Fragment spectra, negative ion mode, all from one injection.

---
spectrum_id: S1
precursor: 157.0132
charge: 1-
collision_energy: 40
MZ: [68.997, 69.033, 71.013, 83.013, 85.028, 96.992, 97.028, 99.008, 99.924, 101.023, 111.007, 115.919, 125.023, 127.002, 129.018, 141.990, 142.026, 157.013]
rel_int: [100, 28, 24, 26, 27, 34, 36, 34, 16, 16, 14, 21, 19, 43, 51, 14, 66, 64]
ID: Assigned ions: 129.018 C5H5O4-, 127.002 C5H3O4-, 99.008 C4H3O3-, 96.992 C4HO3-, 69.033 C4H5O-, 68.997 C3HO2-. Ion formula C6H5O5-; adduct and structure open. RT = 0.1 min

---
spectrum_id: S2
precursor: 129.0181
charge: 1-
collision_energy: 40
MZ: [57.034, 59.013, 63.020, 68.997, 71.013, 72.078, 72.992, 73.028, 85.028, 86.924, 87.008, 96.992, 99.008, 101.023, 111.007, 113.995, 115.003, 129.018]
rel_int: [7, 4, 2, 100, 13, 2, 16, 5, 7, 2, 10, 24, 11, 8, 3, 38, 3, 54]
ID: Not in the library, but it fragments like ascorbic acid (OCC(O)c1oc(O)c(O)c1O) offset by -46.0055 = -CH2O2. Ion C5H5O4-, neutral C5H6O4. The link is tentative. RT = 0.4 min

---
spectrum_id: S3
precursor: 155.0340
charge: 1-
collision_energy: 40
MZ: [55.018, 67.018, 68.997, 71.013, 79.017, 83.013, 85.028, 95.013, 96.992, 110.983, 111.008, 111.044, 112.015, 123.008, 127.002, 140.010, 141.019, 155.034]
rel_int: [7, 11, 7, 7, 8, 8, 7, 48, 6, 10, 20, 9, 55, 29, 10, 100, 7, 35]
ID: Fragment formulas: 127.002 C5H3O4-, 111.008 C5H3O3-, 95.013 C5H3O2-, 67.018 C4H3O-. Ion formula C7H7O4-; adduct and structure open. RT = 0.0 min

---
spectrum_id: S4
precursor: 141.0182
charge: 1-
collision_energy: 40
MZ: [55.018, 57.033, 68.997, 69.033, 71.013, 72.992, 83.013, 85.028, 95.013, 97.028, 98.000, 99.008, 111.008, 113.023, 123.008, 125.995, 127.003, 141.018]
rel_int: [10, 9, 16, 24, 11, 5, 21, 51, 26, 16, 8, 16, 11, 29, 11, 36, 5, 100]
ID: Fragment formulas: 113.023 C5H5O3-, 95.013 C5H3O2-, 85.028 C4H5O2-. Ion formula C6H5O4-; adduct and structure open. RT = 0.2 min

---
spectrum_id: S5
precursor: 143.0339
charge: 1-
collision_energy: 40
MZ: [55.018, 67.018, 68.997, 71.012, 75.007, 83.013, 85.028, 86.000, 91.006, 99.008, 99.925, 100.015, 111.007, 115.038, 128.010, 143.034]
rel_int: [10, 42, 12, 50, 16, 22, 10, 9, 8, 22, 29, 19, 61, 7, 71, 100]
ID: Peaks explained: 111.007 C5H3O3-, 71.012 C3H3O2-. Ion formula C6H7O4-; adduct and structure open. RT = 0.0 min

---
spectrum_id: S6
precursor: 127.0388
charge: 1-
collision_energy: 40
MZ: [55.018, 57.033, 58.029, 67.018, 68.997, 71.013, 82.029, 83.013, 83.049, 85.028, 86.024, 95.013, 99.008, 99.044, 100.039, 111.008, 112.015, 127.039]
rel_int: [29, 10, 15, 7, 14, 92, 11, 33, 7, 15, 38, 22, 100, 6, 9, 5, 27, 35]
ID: Peaks explained: 99.008 C4H3O3-, 71.013 C3H3O2-. Ion formula C6H7O3-; adduct and structure open. RT = 0.4 min

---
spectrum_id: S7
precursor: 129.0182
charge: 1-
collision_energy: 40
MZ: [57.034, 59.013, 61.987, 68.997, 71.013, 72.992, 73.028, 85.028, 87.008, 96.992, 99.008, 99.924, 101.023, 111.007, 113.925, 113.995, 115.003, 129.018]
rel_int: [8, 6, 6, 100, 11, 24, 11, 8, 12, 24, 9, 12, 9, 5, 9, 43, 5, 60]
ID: Ion formula C5H5O4-; adduct and structure open. Co-elutes with S1, which gives this ion as a fragment: possibly formed in the source. RT = 0.0 min

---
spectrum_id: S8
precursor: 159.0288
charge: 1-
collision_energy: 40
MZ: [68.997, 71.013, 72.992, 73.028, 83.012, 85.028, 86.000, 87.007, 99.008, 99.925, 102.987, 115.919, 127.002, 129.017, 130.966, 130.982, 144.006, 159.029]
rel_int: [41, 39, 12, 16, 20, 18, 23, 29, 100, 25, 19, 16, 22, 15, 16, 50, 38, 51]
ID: Assigned ions: 127.002 C5H3O4-, 99.008 C4H3O3-, 87.007 C3H3O3-, 83.012 C4H3O2-, 71.013 C3H3O2-, 68.997 C3HO2-. Ion formula C6H7O5-; adduct and structure open. RT = 0.1 min

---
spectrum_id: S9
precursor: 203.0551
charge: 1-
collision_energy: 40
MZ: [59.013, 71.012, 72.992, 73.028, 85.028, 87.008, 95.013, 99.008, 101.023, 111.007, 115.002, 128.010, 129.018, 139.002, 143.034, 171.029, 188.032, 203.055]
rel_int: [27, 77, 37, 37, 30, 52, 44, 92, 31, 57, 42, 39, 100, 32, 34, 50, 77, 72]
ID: Peaks explained: 171.029 C7H7O5-, 129.018 C5H5O4-, 111.007 C5H3O3-, 99.008 C4H3O3-, 87.008 C3H3O3-, 71.012 C3H3O2-. Best ion formula, uncertain: C8H11O6-. RT = 0.3 min

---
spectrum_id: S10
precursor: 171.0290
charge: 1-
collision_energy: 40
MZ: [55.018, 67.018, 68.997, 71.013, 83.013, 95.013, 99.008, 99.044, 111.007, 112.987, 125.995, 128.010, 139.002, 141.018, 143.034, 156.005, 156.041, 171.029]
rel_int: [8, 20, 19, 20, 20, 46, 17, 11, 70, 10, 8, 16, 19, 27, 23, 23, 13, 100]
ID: Fragments: 111.007 C5H3O3-, 95.013 C5H3O2-. Ion formula C7H7O5-; adduct and structure open. RT = 0.4 min

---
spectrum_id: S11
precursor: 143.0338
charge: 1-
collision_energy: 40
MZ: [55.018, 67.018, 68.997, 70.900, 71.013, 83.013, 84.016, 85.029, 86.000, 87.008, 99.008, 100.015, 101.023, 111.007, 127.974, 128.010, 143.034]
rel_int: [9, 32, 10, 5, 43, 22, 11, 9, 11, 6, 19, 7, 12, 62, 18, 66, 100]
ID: Fragment formulas: 111.007 C5H3O3-, 83.013 C4H3O2-, 71.013 C3H3O2-, 67.018 C4H3O-. Ion formula C6H7O4-; adduct and structure open. RT = 0.4 min

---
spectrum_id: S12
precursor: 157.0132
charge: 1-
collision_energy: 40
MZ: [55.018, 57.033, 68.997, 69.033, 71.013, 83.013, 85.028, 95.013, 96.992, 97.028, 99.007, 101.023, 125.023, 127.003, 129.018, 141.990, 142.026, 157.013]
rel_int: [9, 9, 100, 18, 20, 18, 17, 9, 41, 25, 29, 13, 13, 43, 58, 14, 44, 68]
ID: Peaks explained: 129.018 C5H5O4-, 127.003 C5H3O4-, 68.997 C3HO2-. Ion formula C6H5O5-; adduct and structure open. RT = 0.4 min

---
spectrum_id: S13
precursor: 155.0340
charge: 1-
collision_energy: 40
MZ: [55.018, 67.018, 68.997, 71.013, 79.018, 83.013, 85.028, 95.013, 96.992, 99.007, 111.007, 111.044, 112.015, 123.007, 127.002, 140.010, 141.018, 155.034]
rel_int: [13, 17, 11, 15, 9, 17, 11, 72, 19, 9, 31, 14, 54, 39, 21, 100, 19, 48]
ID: Peaks explained: 111.007 C5H3O3-, 95.013 C5H3O2-. Ion formula C7H7O4-; adduct and structure open. RT = 0.4 min

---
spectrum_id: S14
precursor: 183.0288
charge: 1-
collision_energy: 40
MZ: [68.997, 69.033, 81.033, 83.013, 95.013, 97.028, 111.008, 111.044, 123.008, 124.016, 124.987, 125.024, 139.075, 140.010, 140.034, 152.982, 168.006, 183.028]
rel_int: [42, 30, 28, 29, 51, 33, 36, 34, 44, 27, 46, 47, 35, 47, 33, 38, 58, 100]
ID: Fragments: 125.024 C6H5O3-, 95.013 C5H3O2-, 68.997 C3HO2-. Ion formula C8H7O5-; adduct and structure open. RT = 0.4 min

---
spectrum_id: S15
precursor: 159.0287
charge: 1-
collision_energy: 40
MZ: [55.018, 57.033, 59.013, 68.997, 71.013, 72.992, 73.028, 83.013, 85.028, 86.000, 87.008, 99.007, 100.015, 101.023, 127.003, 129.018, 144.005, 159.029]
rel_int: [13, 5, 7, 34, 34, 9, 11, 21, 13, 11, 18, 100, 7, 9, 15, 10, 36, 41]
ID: Assigned ions: 127.003 C5H3O4-, 99.007 C4H3O3-, 87.008 C3H3O3-, 83.013 C4H3O2-, 71.013 C3H3O2-, 68.997 C3HO2-. Ion formula C6H7O5-; adduct and structure open. RT = 0.5 min

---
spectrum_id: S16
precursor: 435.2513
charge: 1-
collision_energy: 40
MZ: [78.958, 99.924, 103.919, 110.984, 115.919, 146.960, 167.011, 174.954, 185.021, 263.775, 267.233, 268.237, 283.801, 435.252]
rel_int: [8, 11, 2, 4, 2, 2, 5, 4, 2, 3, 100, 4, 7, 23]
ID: Ion C21H40O7P-, likely [M-H]- of C21H41O7P; structure open. Likely class: Glycerophospholipids. RT = 0.3 min.
Chance of each structure for C21H41O7P [M-H]-: CCCCCCCC=CCCCCCCCC(=O)OCC(O)COP(=O)(O)OC (in silico) 0.16 | other 0.84

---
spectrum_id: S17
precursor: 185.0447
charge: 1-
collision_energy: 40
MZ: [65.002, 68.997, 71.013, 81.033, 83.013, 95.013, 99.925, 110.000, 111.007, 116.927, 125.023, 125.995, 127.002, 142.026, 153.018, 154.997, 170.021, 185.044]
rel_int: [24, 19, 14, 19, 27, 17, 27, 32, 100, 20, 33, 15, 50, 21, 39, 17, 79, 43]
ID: Fragments: 153.018 C7H5O4-, 127.002 C5H3O4-, 125.023 C6H5O3-, 111.007 C5H3O3-, 83.013 C4H3O2-, 65.002 C4HO-. Best ion formula, uncertain: C8H9O5-. RT = 0.1 min

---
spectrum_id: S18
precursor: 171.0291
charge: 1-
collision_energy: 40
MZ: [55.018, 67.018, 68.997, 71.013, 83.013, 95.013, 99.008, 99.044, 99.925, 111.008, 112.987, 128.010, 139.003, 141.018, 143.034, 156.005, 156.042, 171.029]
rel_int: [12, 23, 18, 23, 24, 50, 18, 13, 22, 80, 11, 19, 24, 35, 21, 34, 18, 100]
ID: Fragment formulas: 111.008 C5H3O3-, 95.013 C5H3O2-. Ion formula C7H7O5-; adduct and structure open. RT = 0.0 min

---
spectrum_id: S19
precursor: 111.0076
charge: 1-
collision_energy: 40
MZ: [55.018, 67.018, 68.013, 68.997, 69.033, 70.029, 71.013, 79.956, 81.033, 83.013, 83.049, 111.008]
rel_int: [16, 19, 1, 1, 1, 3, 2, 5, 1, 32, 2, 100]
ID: Assigned ions: 83.013 C4H3O2-, 67.018 C4H3O-, 55.018 C3H3O-. Best ion formula, uncertain: C5H3O3-. RT = 0.4 min

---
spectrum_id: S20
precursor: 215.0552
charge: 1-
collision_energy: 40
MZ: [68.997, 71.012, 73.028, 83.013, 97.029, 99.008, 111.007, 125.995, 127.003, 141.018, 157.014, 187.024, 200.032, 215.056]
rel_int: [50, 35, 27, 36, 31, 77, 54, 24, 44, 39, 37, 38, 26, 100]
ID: Peaks explained: 187.024 C7H7O6-, 141.018 C6H5O4-, 127.003 C5H3O4-, 111.007 C5H3O3-, 99.008 C4H3O3-, 68.997 C3HO2-. Ion formula C9H11O6-; adduct and structure open. RT = 0.4 min

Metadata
Organism: Edwardsiella tarda
Instrument: Agilent 6470A
Preparation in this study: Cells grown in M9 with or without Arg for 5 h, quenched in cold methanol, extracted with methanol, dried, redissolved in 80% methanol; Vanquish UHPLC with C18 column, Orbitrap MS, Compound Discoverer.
Medium: M9 minimal medium
Treatment: exogenous L-arginine
Time: 5 h
Material: Bacterial cells
Strain: ATCC 15947
Project: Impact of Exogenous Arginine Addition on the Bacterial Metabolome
